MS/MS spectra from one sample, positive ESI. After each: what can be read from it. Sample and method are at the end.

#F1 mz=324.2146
over 30%	59.0496 [C3H7O+]; 87.0440 [C4H7O2+]; 101.0595 [C5H9O2+]; 115.0748 [C6H11O2+]
5 to 30%	57.0339 [C3H5O+]; 57.0703 [C4H9+]; 69.0702 [C5H9+]; 71.0857 [C5H11+]; 92.0450; 97.0646 [C6H9O+]; 98.9839; 117.0902 [C6H13O2+]; 149.0219 [C8H5O3+ (loss of C10H25NO)]
up to 5%	223.8967
What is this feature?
Ion formula C18H30NO4+; adduct and structure open. Elutes at 1.7 min.

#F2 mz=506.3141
over 30%	89.0596 [C4H9O2+]; 133.0850 [C6H13O3+]
5 to 30%	57.0339 [C3H5O+]; 87.0439 [C4H7O2+]; 101.0592 [C5H9O2+]; 145.0845 [C7H13O3+]
up to 5%	70.0654; 90.0628; 177.1108 [C8H17O4+]
Best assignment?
Ion C21H48NO12+, likely [M+NH4]+ of C21H44O12; structure open. Elutes at 9.0 min.
Candidates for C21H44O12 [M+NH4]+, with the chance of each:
- OCCOCCOCCOCCOCCOCC(O)COCCOCCOCCOCCO (in silico), p=0.06
- OCCOCCOCCOCCOCCOCCOCC(O)COCCOCCOCCO (in silico), p=0.06
- something else, p=0.88

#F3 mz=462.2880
over 30%	89.0596 [C4H9O2+]; 133.0849 [C6H13O3+]
5 to 30%	57.0339 [C3H5O+]; 57.0703 [C4H9+]; 71.0857 [C5H11+]; 74.0965; 85.1010 [C6H13+]; 87.0439 [C4H7O2+]; 91.0572; 101.0595 [C5H9O2+]; 145.0850 [C7H13O3+]; 149.0221 [C8H5O3+]; 167.0540 [C5H11O6+]; 359.0265
up to 5%	70.0653; 134.0885; 177.1106 [C8H17O4+]; 360.0258
What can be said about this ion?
Ion C19H44NO11+, likely [M+NH4]+ of C19H40O11; structure open. Likely class: Glycerolipids. Elutes at 8.8 min.
Candidates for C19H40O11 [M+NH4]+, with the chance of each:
- OCCOCCOCCOCCOCC(O)COCCOCCOCCOCCO (in silico), p=0.06
- OCCOCCOCCOCCOCCOCC(O)COCCOCCOCCO (in silico), p=0.05
- something else, p=0.89

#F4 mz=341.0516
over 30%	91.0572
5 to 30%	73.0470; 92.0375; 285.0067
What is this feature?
No annotation. Elutes at 5.2 min.

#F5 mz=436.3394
over 30%	149.0221 [C8H5O3+]
5 to 30%	57.0703 [C4H9+]; 70.0653; 71.0857 [C5H11+]; 85.1010 [C6H13+]; 86.0964; 89.0595; 93.0365; 95.0157; 101.0592 [C5H9O2+]; 116.0699; 117.0725; 150.0254; 167.0329 [C8H7O4+]; 183.1477; 211.1423
Annotation?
Ion C26H46NO4+, likely [M+NH4]+ of C26H42O4; structure open. Likely class: Benzene and substituted derivatives. Elutes at 9.7 min.

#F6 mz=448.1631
over 30%	85.0284 [C4H5O2+]; 127.0383 [C6H7O3+]; 145.0485 [C6H9O4+]
5 to 30%	57.0703 [C4H9+]; 60.0812; 61.0288 [C2H5O2+]; 69.0336 [C4H5O+]; 71.0858 [C5H11+]; 85.1011 [C6H13+]; 91.0388 [C3H7O3+]; 97.0283 [C5H5O2+]; 99.0438 [C5H7O2+]; 109.0278 [C6H5O2+]; 146.0518; 149.0225 [C8H5O3+]; 163.0588 [C6H11O5+]
up to 5%	128.0415
Best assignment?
Ion C15H30NO14+, likely [M+NH4]+ of C15H26O14; structure open. Elutes at 2.9 min.
Candidates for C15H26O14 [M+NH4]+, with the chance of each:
- O=C(O)C(COC1OC(CO)C(O)C(O)C1O)OC1OC(CO)C(O)C(O)C1O, p=0.09
- 2-O-[alpha-glucosyl-(1->6)-glucosyl]-glyceric acid, O=C(O)C(CO)OC1OC(COC2OC(CO)C(O)C(O)C2O)C(O)C(O)C1O, p=0.04
- something else, p=0.87

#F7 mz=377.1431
over 30%	243.0856
5 to 30%	57.0339 [C3H5O+]; 101.0593; 244.0879; 377.1423 [precursor]
up to 5%	69.0337 [C4H5O+]; 99.0437 [C5H7O2+]
What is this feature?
Formula C17H20N4O6, ion [M+H]+. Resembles Riboflavin (Cc1cc2nc3c(=O)[nH]c(=O)nc-3n(CC(O)C(O)C(O)CO)c2cc1C) but not peak for peak; possibly an isomer. (Organoheterocyclic compounds > Pteridines and derivatives). Elutes at 9.1 min.

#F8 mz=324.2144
over 30%	59.0495 [C3H7O+]; 87.0440 [C4H7O2+]; 115.0748 [C6H11O2+]
5 to 30%	57.0338 [C3H5O+]; 57.0703 [C4H9+]; 69.0699 [C5H9+]; 71.0857 [C5H11+]; 92.0368; 97.0645 [C6H9O+]; 98.9838; 101.0595 [C5H9O2+]; 113.0588 [C6H9O2+]; 117.0908 [C6H13O2+]; 149.0219 [C8H5O3+ (loss of C10H25NO)]
up to 5%	211.1466 [C16H19+ (loss of C2H11NO4)]
Identity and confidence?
Ion formula C18H30NO4+; adduct and structure open. Elutes at 2.3 min.

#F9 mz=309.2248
over 30%	59.0495 [C3H7O+]; 101.0594 [C5H9O2+]
5 to 30%	57.0340 [C3H5O+]; 87.0441 [C4H7O2+]; 98.9838; 102.0626; 115.0750 [C6H11O2+ (loss of C9H22O4)]; 117.0905 [C6H13O2+ (loss of C9H20O4)]; 149.0223; 239.0922
Annotation?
Ion C15H33O6+, likely [M+H]+ of C15H32O6; structure open. Likely class: Organooxygen compounds. Elutes at 2.0 min.
Candidates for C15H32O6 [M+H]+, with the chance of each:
- PPG (5), CC(O)COC(C)COC(C)COC(C)COC(C)CO, p=0.08
- CC(O)COC(C)COCC(C)OCC(C)OCC(C)O, p=0.04
- something else, p=0.88

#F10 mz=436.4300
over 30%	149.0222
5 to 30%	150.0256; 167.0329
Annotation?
Unassigned. Elutes at 7.1 min.

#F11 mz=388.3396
over 30%	101.0593 [C5H9O2+]; 111.0433 [C6H7O2+]; 129.0538 [C6H9O3+]; 147.0639 [C6H11O4+]
5 to 30%	57.0703 [C4H9+]; 71.0857 [C5H11+]; 149.0222
up to 5%	83.0491 [C5H7O+]; 130.0567
What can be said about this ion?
Ion formula C22H46NO4+; adduct and structure open. Likely class: Fatty Acyls. Elutes at 2.2 min.

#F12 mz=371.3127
over 30%	71.0857 [C5H11+]; 101.0594 [C5H9O2+]; 111.0435 [C6H7O2+]; 129.0538 [C6H9O3+]; 147.0640 [C6H11O4+]
5 to 30%	55.0546 [C4H7+]; 57.0703 [C4H9+]; 83.0490 [C5H7O+]; 91.0573; 98.9839; 130.0568; 285.0063
up to 5%	102.0626; 148.0670
What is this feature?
C22H42O4, seen as [M+H]+. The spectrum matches Di(2-ethylhexyl) adipate, CCCCC(CC)COC(=O)CCCCC(=O)OCC(CC)CCCC (MSI level 2). (Fatty Acyls). Elutes at 2.3 min.

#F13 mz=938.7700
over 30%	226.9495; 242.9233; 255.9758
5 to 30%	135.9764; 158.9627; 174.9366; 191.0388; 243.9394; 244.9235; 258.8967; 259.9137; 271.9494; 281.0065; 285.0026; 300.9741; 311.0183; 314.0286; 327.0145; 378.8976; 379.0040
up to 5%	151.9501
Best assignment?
No annotation. Elutes at 2.7 min.

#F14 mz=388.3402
over 30%	71.0857 [C5H11+]; 101.0591 [C5H9O2+]; 111.0434 [C6H7O2+]; 129.0538 [C6H9O3+]; 147.0639 [C6H11O4+]
5 to 30%	57.0703 [C4H9+]; 85.0282 [C4H5O2+]; 92.0443; 136.0613; 145.0486 [C6H9O4+]; 149.0222
up to 5%	262.2197
Which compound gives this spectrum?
C22H42O4, seen as [M+NH4]+; assigned to Di(2-ethylhexyl) adipate, CCCCC(CC)COC(=O)CCCCC(=O)OCC(CC)CCCC. Likely class: Fatty Acyls. Elutes at 3.3 min.
Candidates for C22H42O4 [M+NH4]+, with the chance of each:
- Di(2-ethylhexyl) adipate, CCCCC(CC)COC(=O)CCCCC(=O)OCC(CC)CCCC, p=0.91
- something else, p=0.09

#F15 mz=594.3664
over 30%	89.0596 [C4H9O2+]; 133.0851 [C6H13O3+]
5 to 30%	87.0437 [C4H7O2+]; 91.0575; 101.0594 [C5H9O2+]; 145.0847 [C7H13O3+]
up to 5%	70.0654; 134.0883; 177.1111 [C8H17O4+]
What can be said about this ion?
Ion C25H56NO14+, likely [M+NH4]+ of C25H52O14; structure open. Likely class: Glycerolipids. Elutes at 9.2 min.
Candidates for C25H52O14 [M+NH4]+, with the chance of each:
- OCCOCCOCCOCCOCCOCCOCC(O)COCCOCCOCCOCCOCCO (in silico), p=0.07
- OCCOCCOCCOCCOCCOCCOCCOCCOCCOCCOCCOCC(O)CO (in silico), p=0.05
- COC(O)COCCOCCOCCOCCOCCOCCOCCOCCOCCOCCOCCO, p=0.04
- OCCOCCOCCOCCOCCOCCOCCOCC(O)COCCOCCOCCOCCO (in silico), p=0.03
- something else, p=0.81

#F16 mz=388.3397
over 30%	71.0857 [C5H11+]; 101.0594 [C5H9O2+]; 111.0436 [C6H7O2+]; 129.0537 [C6H9O3+]; 147.0640 [C6H11O4+]
5 to 30%	57.0703 [C4H9+]; 92.0368; 130.0574; 149.0224
Annotation?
Ion formula C22H46NO4+; adduct and structure open. Likely class: Fatty Acyls. Elutes at 4.3 min.

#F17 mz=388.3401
over 30%	101.0596 [C5H9O2+]; 111.0437 [C6H7O2+]; 129.0539 [C6H9O3+]; 147.0642 [C6H11O4+]
5 to 30%	57.0703 [C4H9+]; 71.0858 [C5H11+]; 83.0491 [C5H7O+]; 130.0572; 149.0220
up to 5%	69.0701 [C5H9+]; 284.8442
Identity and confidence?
C22H42O4, seen as [M+NH4]+; assigned to Di(2-ethylhexyl) adipate, CCCCC(CC)COC(=O)CCCCC(=O)OCC(CC)CCCC. Likely class: Fatty Acyls. Elutes at 3.9 min.
Candidates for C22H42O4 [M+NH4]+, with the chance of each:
- Di(2-ethylhexyl) adipate, CCCCC(CC)COC(=O)CCCCC(=O)OCC(CC)CCCC, p=0.92
- something else, p=0.08

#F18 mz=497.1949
over 30%	126.0543 [C6H8NO2+]; 138.0539 [C7H8NO2+]
5 to 30%	84.0443; 144.0639 [C6H10NO3+]; 168.0643 [C8H10NO3+]; 186.0728; 204.0847 [C8H14NO5+ HexNAc oxonium]
up to 5%	139.0579
What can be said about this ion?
Level 2: (NAG)(NAM)-None | C19H32N2O13 | [M+H]+ | CC(=O)NC1C(OC2C(CO)OC(O)C(NC(C)=O)C2OC(C)C(=O)O)OC(CO)C(O)C1O Stereochemistry is not determined. (Organic oxygen compounds / Organooxygen compounds). Elutes at 3.2 min.

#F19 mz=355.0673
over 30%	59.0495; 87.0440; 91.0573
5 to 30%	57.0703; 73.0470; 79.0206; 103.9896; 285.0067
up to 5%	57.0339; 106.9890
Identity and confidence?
Unassigned. Elutes at 5.9 min.

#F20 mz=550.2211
over 30%	126.0542 [C6H8NO2+]; 138.0540 [C7H8NO2+]
5 to 30%	144.0645 [C6H10NO3+]; 168.0641 [C8H10NO3+]; 186.0747 [C8H12NO4+]; 204.0851 [C8H14NO5+]
up to 5%	127.0580
Best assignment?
Ion formula C22H36N3O13+; adduct and structure open. Likely class: Organooxygen compounds. Elutes at 8.3 min.
Candidates, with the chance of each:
- (NAG)(NAM)-A, CC(=O)NC1C(OC2C(CO)OC(O)C(NC(C)=O)C2OC(C)C(=O)NC(C)C(=O)O)OC(CO)C(O)C1O as [M+H-H2O]+, p=0.30
- (NAG)(anNAM)-A, CC(=O)NC1C(OC2C3COC(O3)C(NC(C)=O)C2OC(C)C(=O)NC(C)C(=O)O)OC(CO)C(O)C1O as [M+H]+, p=0.10
- something else, p=0.60

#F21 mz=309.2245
over 30%	59.0495 [C3H7O+]; 101.0593 [C5H9O2+]
5 to 30%	57.0339 [C3H5O+]; 87.0439 [C4H7O2+]; 97.0645 [C6H9O+]; 98.9838; 102.0627; 115.0749 [C6H11O2+ (loss of C9H22O4)]; 117.0903 [C6H13O2+ (loss of C9H20O4)]; 149.0223; 239.0928
What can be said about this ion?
Ion C15H33O6+, likely [M+H]+ of C15H32O6; structure open. Likely class: Organooxygen compounds. Elutes at 2.4 min.
Candidates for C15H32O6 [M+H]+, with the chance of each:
- PPG (5), CC(O)COC(C)COC(C)COC(C)COC(C)CO, p=0.08
- CC(O)COC(C)COCC(C)OCC(C)OCC(C)O, p=0.04
- something else, p=0.88

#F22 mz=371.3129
over 30%	71.0858 [C5H11+]; 101.0594 [C5H9O2+]; 111.0436 [C6H7O2+]; 129.0539 [C6H9O3+]; 147.0641 [C6H11O4+]
5 to 30%	55.0546 [C4H7+]; 57.0703 [C4H9+]; 83.0493 [C5H7O+]; 91.0573; 130.0574; 143.0690; 148.0677; 179.0034; 193.0195; 285.0081
up to 5%	73.0470; 112.0468
What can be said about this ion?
Level 3: C22H42O4 | [M+H]+ | Di(2-ethylhexyl) adipate or isomer | CCCCC(CC)COC(=O)CCCCC(=O)OCC(CC)CCCC. Compound class: Fatty Acyls. Elutes at 2.9 min.

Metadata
Organism or sample type: Theonella swinhoei
MS platform: Q Exactive
Study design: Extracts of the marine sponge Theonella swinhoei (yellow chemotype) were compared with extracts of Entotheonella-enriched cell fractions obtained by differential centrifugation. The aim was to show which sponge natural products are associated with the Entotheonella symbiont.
Material: whole sponge extract
Strain: yellow chemotype
Data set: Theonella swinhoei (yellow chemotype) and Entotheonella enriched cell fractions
